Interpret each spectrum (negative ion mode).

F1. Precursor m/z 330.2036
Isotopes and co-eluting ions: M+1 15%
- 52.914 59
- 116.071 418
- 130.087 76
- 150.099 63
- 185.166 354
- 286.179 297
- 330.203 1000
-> Likely formula C15H29N3O5 ([M-H]-, ion C15H28N3O5-). Eluted at 2.4 min. Energy setting: 57.
Structure candidates for C15H29N3O5 [M-H]-, most likely first: Thr-Leu-Val, CC(C)CC(NC(=O)C(N)C(C)O)C(=O)NC(C(=O)O)C(C)C 15% | Thr-Ile-Val, CCC(C)C(NC(=O)C(N)C(C)O)C(=O)NC(C(=O)O)C(C)C 13% | not listed 72%

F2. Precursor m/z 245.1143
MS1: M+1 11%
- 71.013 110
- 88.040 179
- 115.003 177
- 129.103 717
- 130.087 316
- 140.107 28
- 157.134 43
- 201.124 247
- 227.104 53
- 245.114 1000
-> Composition C10H17N2O5-; not identified further. Class: Carboxylic acids and derivatives. Eluted at 2.6 min. Energy setting: 57.

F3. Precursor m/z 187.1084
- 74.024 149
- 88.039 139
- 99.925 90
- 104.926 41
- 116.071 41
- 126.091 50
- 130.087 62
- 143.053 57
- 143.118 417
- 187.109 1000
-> Composition C8H15N2O3-; not identified further. Eluted at 2.6 min. Energy setting: 57.

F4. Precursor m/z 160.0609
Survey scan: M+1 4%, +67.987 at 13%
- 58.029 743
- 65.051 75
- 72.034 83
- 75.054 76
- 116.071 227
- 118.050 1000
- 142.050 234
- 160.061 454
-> Likely formula C6H11NO4 ([M-H]-, ion C6H10NO4-). Eluted at 2.5 min. Energy setting: 57.
Structure candidates for C6H11NO4 [M-H]-, most likely first: 2-acetamido-4-hydroxybutanoic acid, CC(=O)NC(CCO)C(=O)O 25% | not listed 75%

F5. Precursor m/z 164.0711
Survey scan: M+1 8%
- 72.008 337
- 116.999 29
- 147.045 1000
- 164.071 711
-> Likely formula C9H11NO2 ([M-H]-, ion C9H10NO2-). Eluted at 2.4 min. Energy setting: 57.

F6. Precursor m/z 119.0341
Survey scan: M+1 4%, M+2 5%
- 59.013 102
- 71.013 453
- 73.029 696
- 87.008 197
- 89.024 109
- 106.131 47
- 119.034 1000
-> Composition C4H7O4-; not identified further. Eluted at 2.4 min. Energy setting: 57.

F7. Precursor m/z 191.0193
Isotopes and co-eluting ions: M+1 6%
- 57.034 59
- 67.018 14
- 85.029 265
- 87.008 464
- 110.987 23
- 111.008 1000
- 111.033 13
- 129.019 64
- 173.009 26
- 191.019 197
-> Neutral formula C6H8O7 ([M-H]-); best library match Citric acid, SMILES O=C(O)CC(O)(CC(=O)O)C(=O)O. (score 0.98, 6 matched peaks). Eluted at 2.6 min. Energy setting: 57.

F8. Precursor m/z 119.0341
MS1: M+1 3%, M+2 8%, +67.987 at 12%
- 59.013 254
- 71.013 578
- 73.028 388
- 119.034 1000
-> Composition C4H7O4-; not identified further. Eluted at 2.5 min. Energy setting: 57.

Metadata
Acquired on: Thermo Q Exactive HF hybrid Orbitrap
This injection: medium: Brain Heart Infusion; run type: medium control; material: bacterial growth medium; treatment: Ozagrelhydrochloride; dose: 20 µM; chromatography: HILIC; ACQUITY UPLC BEH Amide (150 x 2.1mm,1.7um)
Study: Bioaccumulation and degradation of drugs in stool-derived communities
